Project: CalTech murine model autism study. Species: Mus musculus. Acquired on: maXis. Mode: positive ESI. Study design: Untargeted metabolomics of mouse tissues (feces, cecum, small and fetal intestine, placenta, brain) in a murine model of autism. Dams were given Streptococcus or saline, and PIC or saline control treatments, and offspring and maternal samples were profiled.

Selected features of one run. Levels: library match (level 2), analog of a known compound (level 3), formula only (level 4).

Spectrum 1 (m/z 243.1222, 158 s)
strong (>30%): 119.0851 [C9H11+] 161.0951 [C11H13O+ loss of CH6O4] 165.0903 [C10H13O2+ loss of C2H6O3] 179.1069 [C11H15O2+ loss of CH2O2 + H2O] 225.1111 [C12H17O4+ loss of H2O]
medium (5-30%): 125.0590 [C7H9O2+] 133.1021 137.0623 137.0947 189.0892 197.1153 207.0998 226.1131 243.1217 [C12H19O5+ precursor]
weak (<5%): 119.0555 147.0809 161.0176 163.1136 165.0644 180.1064 208.1078 227.1367
Call: Ion C12H19O5+, likely [M+H]+ of C12H18O5; structure open. Estimated probability 0.97.
Ranked candidates for C12H18O5 [M+H]+: O=C(O)CCC12CCCCC1(O)OC(=O)CC2: 0.10 | O=C(O)CCC1(CCC(=O)O)CCCCC1=O: 0.09 | O=C(O)CCCCC1C(=O)CCC1CC(=O)O (in silico): 0.07 | CC1CCC(CC(=O)O)C(CCC(=O)O)C1=O: 0.05 | 3-[3-(2-carboxyethyl)-2-oxocyclohexyl]propanoic acid, O=C(O)CCC1CCCC(CCC(=O)O)C1=O: 0.04 | not listed: 0.65

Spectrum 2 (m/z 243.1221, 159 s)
strong (>30%): 165.0907 [C10H13O2+ loss of C2H6O3] 179.1060 [C11H15O2+ loss of CH2O2 + H2O] 225.1112 [C12H17O4+ loss of H2O]
medium (5-30%): 119.0865 125.0613 137.0956 [C9H13O+] 147.0819 161.0958 [C11H13O+ loss of CH6O4] 166.0951 180.1111 189.0909 [C12H13O2+ loss of 3 H2O] 207.1008 [C12H15O3+ loss of 2 H2O] 226.1132
weak (<5%): 91.0548 [C7H7+] 117.0682 120.0901 133.1009 [C10H13+] 152.1157 197.1184 208.1008 225.0703
Call: Ion C12H19O5+, likely [M+H]+ of C12H18O5; structure open. Estimated probability 0.97.
Ranked candidates for C12H18O5 [M+H]+: O=C(O)CCC12CCCCC1(O)OC(=O)CC2: 0.10 | O=C(O)CCC1(CCC(=O)O)CCCCC1=O: 0.09 | O=C(O)CCCCC1C(=O)CCC1CC(=O)O (in silico): 0.07 | CC1CCC(CC(=O)O)C(CCC(=O)O)C1=O: 0.05 | 3-[3-(2-carboxyethyl)-2-oxocyclohexyl]propanoic acid, O=C(O)CCC1CCCC(CCC(=O)O)C1=O: 0.04 | not listed: 0.65

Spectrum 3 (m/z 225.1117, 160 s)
strong (>30%): 165.0899 [C10H13O2+ loss of C2H4O2] 179.1052 [C11H15O2+ loss of CH2O2]
medium (5-30%): 97.0980 105.0450 105.0718 109.0677 119.0854 [C9H11+] 121.1034 127.0359 127.1127 129.9946 133.1003 [C10H13+ loss of C2H4O4] 137.0946 138.0970 139.0046 141.9611 149.0908 154.0977 158.0084 161.0979 162.1046 163.0182 163.1078 166.0509 166.0986 167.0706 [C9H11O3+ loss of C3H6O] 177.0547 [C10H9O3+ loss of C2H8O] 178.1202 180.1026 184.0843 189.0915 191.1155 202.0780 205.0247 207.0974 221.0649
Call: Ion formula C12H17O4+; adduct and structure open. Estimated probability 0.99.

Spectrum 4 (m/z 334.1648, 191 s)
strong (>30%): 161.0618 281.1170 [C18H17O3+ loss of 2 H2O + NH3] 282.1234 299.1275 [C18H19O4+ loss of H2O + NH3]
medium (5-30%): 115.0357 119.0466 119.0858 [C9H11+] 133.0628 145.0452 145.0650 [C10H9O+] 149.0626 163.0384 [C9H7O3+] 175.1515 179.0630 187.0718 193.1169 205.0851 [C12H13O3+] 210.0423 221.0965 224.0862 239.0993 246.9239 249.0490 251.1892 261.8272 263.1083 271.2035 281.1545 300.1279 309.0995 309.9537 317.1380 [C18H21O5+ loss of NH3] 318.1295 332.1053 332.2122 334.1640 [C18H24NO5+ precursor]
Call: Ion formula C18H24NO5+; adduct and structure open. Estimated probability 0.94.
Ranked candidates for C18H20O5 [M+NH4]+: Pochonin F, CC1CC=CC(O)CC=CC(=O)Cc2cccc(O)c2C(=O)O1: 0.10 | not listed: 0.90

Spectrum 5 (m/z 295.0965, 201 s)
strong (>30%): 267.1005 [C17H15O3+ loss of CO] 295.0948 [C18H15O4+ precursor]
medium (5-30%): 119.0505 154.0184 162.0621 176.0346 176.0702 181.0651 [C13H9O+] 193.0638 [C14H9O+] 207.0867 211.0676 221.0945 [C16H13O+ loss of C2H2O3] 249.0914 267.1418 268.1064 277.0805
weak (<5%): 113.9680 129.0718 147.0454 149.0611 174.9649 182.0415 194.0675 206.0869 210.0605 215.0728 223.0138 235.0922 239.0138 241.1482 243.1342 250.0896 261.0906 273.0469 285.0598 289.2412
Call: Ion formula C18H15O4+; adduct and structure open. Estimated probability 0.96.

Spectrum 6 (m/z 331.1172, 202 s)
strong (>30%): 225.0898 [C15H13O2+] 267.0997 295.0948 [C18H15O4+ loss of 2 H2O]
medium (5-30%): 173.0596 [C11H9O2+] 178.0768 179.0855 [C14H11+] 196.0868 197.0934 206.0566 207.0783 210.0671 [C14H10O2+•] 219.0812 221.0941 224.0819 226.0925 239.1074 249.0893 [C17H13O2+ loss of CH6O4] 250.0944 268.1055 277.0874 285.1079 296.0981 297.1019 313.1057 [C18H17O5+ loss of H2O]
weak (<5%): 145.0641 [C10H9O+] 149.0600 165.0697 193.1006 [C15H13+] 198.1004 205.0654 225.0534 260.0840 265.1016 278.0892 283.0797 314.1117
Call: Ion C18H19O6+, likely [M+H]+ of C18H18O6; structure open. Estimated probability 0.96.

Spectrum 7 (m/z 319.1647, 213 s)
strong (>30%): 148.0752 [C9H10NO+] 166.0858 [C9H12NO2+] 194.0803 [C10H12NO3+] 273.1587 [C16H21N2O2+ loss of CH2O2] 301.1542 [C17H21N2O3+ loss of H2O] 319.1639 [C17H23N2O4+ precursor]
medium (5-30%): 134.0612 135.0661 149.0802 167.0913 176.0698 [C10H10NO2+] 195.0820 231.1504 259.1444 291.1677 301.1096 302.1559
weak (<5%): 110.0727 120.0794 132.0802 [C9H10N+] 136.0746 [C8H10NO+] 274.1716 292.1721
Call: Ion C17H23N2O4+, likely [M+H]+ of C17H22N2O4; structure open. Estimated probability 0.95.

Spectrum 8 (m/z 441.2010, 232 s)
strong (>30%): 145.0275 [C9H5O2+] 177.0543 [C10H9O3+] 441.1999 [C24H29N2O6+ precursor]
medium (5-30%): 117.0334 [C8H5O+] 134.0354 149.0597 [C9H9O2+] 178.0546 265.1542 [C14H21N2O3+]
weak (<5%): 248.1325
Call: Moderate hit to Diferuloyl putrescine, COc1cc(C=CC(=O)NCCCCNC(=O)C=Cc2ccc(O)c(OC)c2)ccc1O; C24H28N2O6 as [M+H]+. The formula is firmer than the structure.
